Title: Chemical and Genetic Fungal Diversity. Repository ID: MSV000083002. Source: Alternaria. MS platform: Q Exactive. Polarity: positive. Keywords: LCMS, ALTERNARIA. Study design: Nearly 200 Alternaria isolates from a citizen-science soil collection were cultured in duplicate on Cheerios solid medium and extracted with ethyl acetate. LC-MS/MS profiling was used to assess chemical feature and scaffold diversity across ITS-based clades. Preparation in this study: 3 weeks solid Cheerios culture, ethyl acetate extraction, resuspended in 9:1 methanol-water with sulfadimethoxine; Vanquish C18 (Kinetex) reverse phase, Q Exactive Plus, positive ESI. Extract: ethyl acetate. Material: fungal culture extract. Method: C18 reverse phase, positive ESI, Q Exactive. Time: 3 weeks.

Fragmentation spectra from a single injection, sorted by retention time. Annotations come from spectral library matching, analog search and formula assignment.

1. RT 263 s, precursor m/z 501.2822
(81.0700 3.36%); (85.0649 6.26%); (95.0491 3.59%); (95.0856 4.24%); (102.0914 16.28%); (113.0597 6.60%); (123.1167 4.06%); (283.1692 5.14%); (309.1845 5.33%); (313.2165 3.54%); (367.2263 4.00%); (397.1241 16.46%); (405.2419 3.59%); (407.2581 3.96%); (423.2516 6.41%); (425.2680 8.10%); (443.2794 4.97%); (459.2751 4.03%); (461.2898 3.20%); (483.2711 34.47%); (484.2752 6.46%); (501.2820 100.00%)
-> Ion C27H42NaO7+, likely [M+Na]+ of C27H42O7; structure open. Confidence 0.99.
Peak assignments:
m/z 501.2820 C27H42NaO7+ precursor
m/z 483.2711 C27H40NaO6+ (H2O lost)
m/z 461.2898 C27H41O6+ (HNaO lost)
m/z 459.2751 C27H39O6+ (H3NaO lost)
m/z 443.2794 C27H39O5+ (H3NaO2 lost)
m/z 425.2680 C27H37O4+ (H5NaO3 lost)
m/z 423.2516 C25H36NaO4+ (C2H6O3 lost)
m/z 407.2581 C27H35O3+ (H7NaO4 lost)
m/z 405.2419 C27H33O3+ (H9NaO4 lost)
m/z 367.2263 C24H31O3+
m/z 313.2165 C21H29O2+
m/z 283.1692 C19H23O2+
m/z 123.1167 C9H15+
m/z 113.0597 C6H9O2+
m/z 95.0856 C7H11+
m/z 95.0491 C6H7O+
m/z 85.0649 C5H9O+
m/z 81.0700 C6H9+

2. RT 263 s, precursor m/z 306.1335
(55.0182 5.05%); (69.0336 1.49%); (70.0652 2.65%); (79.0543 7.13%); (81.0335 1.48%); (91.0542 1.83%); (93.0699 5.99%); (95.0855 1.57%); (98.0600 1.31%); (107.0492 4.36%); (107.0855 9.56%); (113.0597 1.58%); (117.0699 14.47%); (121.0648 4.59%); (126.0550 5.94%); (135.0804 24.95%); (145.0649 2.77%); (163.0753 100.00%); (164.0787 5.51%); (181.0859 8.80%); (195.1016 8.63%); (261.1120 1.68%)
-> Ion formula C16H20NO5+; adduct and structure open. Confidence 1.00.
Peak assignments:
m/z 195.1016 C11H15O3+
m/z 181.0859 C10H13O3+
m/z 163.0753 C10H11O2+
m/z 135.0804 C9H11O+
m/z 126.0550 C6H8NO2+
m/z 121.0648 C8H9O+
m/z 117.0699 C9H9+
m/z 107.0855 C8H11+
m/z 107.0492 C7H7O+
m/z 93.0699 C7H9+
m/z 79.0543 C6H7+
m/z 55.0182 C3H3O+

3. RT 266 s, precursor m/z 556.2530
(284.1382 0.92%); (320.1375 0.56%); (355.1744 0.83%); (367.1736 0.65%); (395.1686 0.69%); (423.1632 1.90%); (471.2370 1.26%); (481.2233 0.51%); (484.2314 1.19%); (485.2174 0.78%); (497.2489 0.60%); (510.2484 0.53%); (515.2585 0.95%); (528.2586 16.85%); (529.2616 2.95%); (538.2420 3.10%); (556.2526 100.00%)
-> Ion C29H35N5NaO5+, likely [M+Na]+ of C29H35N5O5; structure open. Confidence 0.99.
Peak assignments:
m/z 556.2526 C29H35N5NaO5+ precursor
m/z 538.2420 C29H33N5NaO4+ (H2O lost)
m/z 528.2586 C28H35N5NaO4+ (CO lost)
m/z 484.2314 C26H31N5NaO3+ (C3H4O2 lost)
m/z 471.2370 C26H32N4NaO3+ (C3H3NO2 lost)
m/z 423.1632 C20H24N4NaO5+
m/z 395.1686 C19H24N4NaO4+
m/z 355.1744 C17H24N4NaO3+

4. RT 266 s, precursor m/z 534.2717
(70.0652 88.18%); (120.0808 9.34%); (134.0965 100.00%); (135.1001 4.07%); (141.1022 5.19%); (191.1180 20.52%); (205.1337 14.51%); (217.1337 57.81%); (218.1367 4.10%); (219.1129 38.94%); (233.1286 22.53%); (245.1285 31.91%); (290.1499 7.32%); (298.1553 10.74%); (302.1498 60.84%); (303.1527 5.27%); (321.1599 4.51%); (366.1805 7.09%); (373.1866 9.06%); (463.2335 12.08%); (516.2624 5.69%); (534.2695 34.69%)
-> Ion C29H36N5O5+, likely [M+H]+ of C29H35N5O5; structure open. Class: Carboxylic acids and derivatives. Confidence 1.00.
Chance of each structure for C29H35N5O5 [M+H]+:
CC1NC(=O)C(Cc2ccccc2)N(C)C(=O)CNC(=O)C(Cc2ccccc2)NC(=O)C2CCCN2C1=O (in silico) (0.20)
none of these (0.80)
Peak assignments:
m/z 534.2695 C29H36N5O5+ precursor
m/z 516.2624 C29H34N5O4+ (H2O lost)
m/z 463.2335 C26H31N4O4+ (C3H5NO lost)
m/z 373.1866 C19H25N4O4+
m/z 366.1805 C21H24N3O3+
m/z 321.1599 C20H21N2O2+
m/z 302.1498 C16H20N3O3+
m/z 298.1553 C17H20N3O2+
m/z 290.1499 C15H20N3O3+
m/z 245.1285 C14H17N2O2+
m/z 233.1286 C13H17N2O2+
m/z 219.1129 C12H15N2O2+
m/z 217.1337 C13H17N2O+
m/z 205.1337 C12H17N2O+
m/z 191.1180 C11H15N2O+
m/z 141.1022 C7H13N2O+
m/z 134.0965 C9H12N+
m/z 120.0808 C8H10N+
m/z 70.0652 C4H8N+

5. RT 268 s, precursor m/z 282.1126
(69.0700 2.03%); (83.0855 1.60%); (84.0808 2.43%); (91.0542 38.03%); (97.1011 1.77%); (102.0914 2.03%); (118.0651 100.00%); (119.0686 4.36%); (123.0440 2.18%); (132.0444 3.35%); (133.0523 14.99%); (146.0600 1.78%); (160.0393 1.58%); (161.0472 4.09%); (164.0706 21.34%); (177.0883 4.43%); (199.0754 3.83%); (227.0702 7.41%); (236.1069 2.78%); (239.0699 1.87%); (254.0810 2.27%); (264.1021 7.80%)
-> Ion formula C17H16NO3+; adduct and structure open. Confidence 0.99.
Peak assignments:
m/z 264.1021 C17H14NO2+ (H2O lost)
m/z 227.0702 C14H11O3+ (C3H5N lost)
m/z 164.0706 C9H10NO2+
m/z 133.0523 C8H7NO+•
m/z 118.0651 C8H8N+
m/z 91.0542 C7H7+

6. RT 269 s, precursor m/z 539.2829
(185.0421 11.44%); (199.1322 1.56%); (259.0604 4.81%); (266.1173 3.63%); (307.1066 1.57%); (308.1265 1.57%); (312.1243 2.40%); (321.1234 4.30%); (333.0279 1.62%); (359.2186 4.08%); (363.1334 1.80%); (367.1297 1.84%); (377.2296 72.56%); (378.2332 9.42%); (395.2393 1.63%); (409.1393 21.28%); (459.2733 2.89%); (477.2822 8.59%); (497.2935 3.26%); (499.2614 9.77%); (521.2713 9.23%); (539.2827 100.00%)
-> Ion C26H44NaO10+, likely [M+Na]+ of C26H44O10; structure open. Confidence 0.95.
Chance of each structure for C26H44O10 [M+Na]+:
CC(O)(CC(=O)O)CC(=O)OCC1=CC(O)C2(C)CCC(C(C)(C)O)C2CC(O)C(C)(O)C(O)CC1 (in silico) (0.11)
none of these (0.89)
Peak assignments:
m/z 539.2827 C26H44NaO10+ precursor
m/z 521.2713 C26H42NaO9+ (H2O lost)
m/z 477.2822 C25H42NaO7+ (CH2O3 lost)
m/z 377.2296 C20H34NaO5+
m/z 359.2186 C20H32NaO4+
m/z 259.0604 C14H11O5+
m/z 185.0421 C6H10NaO5+

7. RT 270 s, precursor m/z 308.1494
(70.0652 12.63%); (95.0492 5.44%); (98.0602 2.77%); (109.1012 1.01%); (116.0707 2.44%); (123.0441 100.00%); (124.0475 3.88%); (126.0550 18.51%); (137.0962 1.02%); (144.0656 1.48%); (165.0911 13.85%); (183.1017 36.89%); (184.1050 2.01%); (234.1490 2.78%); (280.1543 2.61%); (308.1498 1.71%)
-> Ion formula C16H22NO5+; adduct and structure open. Confidence 0.99.
Peak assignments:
m/z 308.1498 C16H22NO5+ precursor
m/z 183.1017 C10H15O3+
m/z 165.0911 C10H13O2+
m/z 126.0550 C6H8NO2+
m/z 123.0441 C7H7O2+
m/z 95.0492 C6H7O+
m/z 70.0652 C4H8N+

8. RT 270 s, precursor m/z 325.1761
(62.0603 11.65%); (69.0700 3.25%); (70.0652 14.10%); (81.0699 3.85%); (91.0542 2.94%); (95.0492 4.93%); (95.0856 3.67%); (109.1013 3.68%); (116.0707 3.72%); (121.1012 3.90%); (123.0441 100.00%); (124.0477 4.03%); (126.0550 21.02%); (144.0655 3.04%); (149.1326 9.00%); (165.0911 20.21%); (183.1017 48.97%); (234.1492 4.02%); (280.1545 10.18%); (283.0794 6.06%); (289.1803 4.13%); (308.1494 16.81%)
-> Ion formula C16H25N2O5+; adduct and structure open. This ion alone may not settle the call. Confidence 0.92.
Peak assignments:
m/z 308.1494 C16H22NO5+ (NH3 lost)
m/z 280.1545 C15H22NO4+ (CH3NO lost)
m/z 234.1492 C14H20NO2+ (C2H5NO3 lost)
m/z 183.1017 C10H15O3+
m/z 165.0911 C10H13O2+
m/z 149.1326 C11H17+
m/z 126.0550 C6H8NO2+
m/z 123.0441 C7H7O2+
m/z 95.0492 C6H7O+
m/z 70.0652 C4H8N+
m/z 62.0603 C2H8NO+

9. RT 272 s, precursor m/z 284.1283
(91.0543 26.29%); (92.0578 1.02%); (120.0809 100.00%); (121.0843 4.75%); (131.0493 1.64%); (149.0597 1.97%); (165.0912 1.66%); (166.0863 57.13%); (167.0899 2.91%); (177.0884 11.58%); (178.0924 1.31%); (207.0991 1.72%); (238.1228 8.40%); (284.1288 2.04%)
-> C17H17NO3, [M+H]+, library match (level 2). SMILES c1ccccc1CC(=O)NC(Cc1ccccc1)C(=O)O.
Peak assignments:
m/z 284.1288 C17H18NO3+ precursor
m/z 238.1228 C16H16NO+ (CH2O2 lost)
m/z 166.0863 C9H12NO2+
m/z 149.0597 C9H9O2+
m/z 131.0493 C9H7O+
m/z 120.0809 C8H10N+ phenylalanine immonium
m/z 91.0543 C7H7+ benzyl/tropylium

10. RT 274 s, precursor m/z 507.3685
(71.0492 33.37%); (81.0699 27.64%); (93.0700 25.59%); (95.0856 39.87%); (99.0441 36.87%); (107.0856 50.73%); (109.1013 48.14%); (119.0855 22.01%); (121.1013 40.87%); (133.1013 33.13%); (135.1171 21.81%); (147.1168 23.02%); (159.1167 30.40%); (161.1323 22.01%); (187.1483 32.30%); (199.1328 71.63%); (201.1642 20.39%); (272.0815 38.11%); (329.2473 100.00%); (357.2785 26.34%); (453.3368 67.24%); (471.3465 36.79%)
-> Ion formula C30H51O6+; adduct and structure open. Confidence 0.99.
Peak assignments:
m/z 471.3465 C30H47O4+ (2 H2O lost)
m/z 453.3368 C30H45O3+ (3 H2O lost)
m/z 357.2785 C24H37O2+
m/z 329.2473 C22H33O2+
m/z 201.1642 C15H21+
m/z 199.1328 C11H19O3+
m/z 187.1483 C14H19+
m/z 161.1323 C12H17+
m/z 159.1167 C12H15+
m/z 147.1168 C11H15+
m/z 135.1171 C10H15+
m/z 133.1013 C10H13+
m/z 121.1013 C9H13+
m/z 119.0855 C9H11+
m/z 109.1013 C8H13+
m/z 107.0856 C8H11+
m/z 99.0441 C5H7O2+
m/z 95.0856 C7H11+
m/z 93.0700 C7H9+
m/z 81.0699 C6H9+
m/z 71.0492 C4H7O+

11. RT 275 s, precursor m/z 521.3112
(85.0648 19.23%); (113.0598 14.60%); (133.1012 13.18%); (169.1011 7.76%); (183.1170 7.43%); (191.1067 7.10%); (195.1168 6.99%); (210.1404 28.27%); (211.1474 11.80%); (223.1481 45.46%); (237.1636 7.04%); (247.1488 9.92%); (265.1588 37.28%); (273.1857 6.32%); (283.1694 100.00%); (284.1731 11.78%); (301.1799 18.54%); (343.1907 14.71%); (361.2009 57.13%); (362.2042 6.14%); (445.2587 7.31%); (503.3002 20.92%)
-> Ion formula C29H45O8+; adduct and structure open. Confidence 0.99.
Peak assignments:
m/z 503.3002 C29H43O7+ (H2O lost)
m/z 445.2587 C26H37O6+ (C3H8O2 lost)
m/z 361.2009 C21H29O5+
m/z 343.1907 C21H27O4+
m/z 301.1799 C19H25O3+
m/z 283.1694 C19H23O2+
m/z 273.1857 C18H25O2+
m/z 265.1588 C19H21O+
m/z 247.1488 C19H19+
m/z 237.1636 C18H21+
m/z 223.1481 C17H19+
m/z 211.1474 C16H19+
m/z 210.1404 C16H18+•
m/z 195.1168 C15H15+
m/z 191.1067 C12H15O2+
m/z 183.1170 C14H15+
m/z 169.1011 C13H13+
m/z 133.1012 C10H13+
m/z 113.0598 C6H9O2+
m/z 85.0648 C5H9O+

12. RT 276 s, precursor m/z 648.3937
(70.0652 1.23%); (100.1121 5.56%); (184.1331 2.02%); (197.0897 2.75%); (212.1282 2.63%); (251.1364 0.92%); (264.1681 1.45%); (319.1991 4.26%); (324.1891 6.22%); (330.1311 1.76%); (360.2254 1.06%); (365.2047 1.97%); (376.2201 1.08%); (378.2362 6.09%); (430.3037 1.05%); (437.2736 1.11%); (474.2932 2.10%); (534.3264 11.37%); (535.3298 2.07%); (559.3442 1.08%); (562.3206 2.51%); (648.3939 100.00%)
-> Ion C31H55N5NaO8+, likely [M+Na]+ of C31H55N5O8; structure open. Confidence 0.98.
Peak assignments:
m/z 648.3939 C31H55N5NaO8+ precursor
m/z 562.3206 C26H45N5NaO7+ (C5H10O lost)
m/z 534.3264 C25H45N5NaO6+
m/z 437.2736 C20H38N4NaO5+
m/z 378.2362 C18H33N3NaO4+
m/z 365.2047 C17H30N2NaO5+
m/z 330.1311 C16H21NNaO5+
m/z 324.1891 C14H27N3NaO4+
m/z 319.1991 C16H28N2NaO3+
m/z 264.1681 C12H23N3NaO2+
m/z 251.1364 C11H20N2NaO3+
m/z 212.1282 C11H18NO3+
m/z 197.0897 C7H14N2NaO3+
m/z 184.1331 C10H18NO2+
m/z 100.1121 C6H14N+
m/z 70.0652 C4H8N+
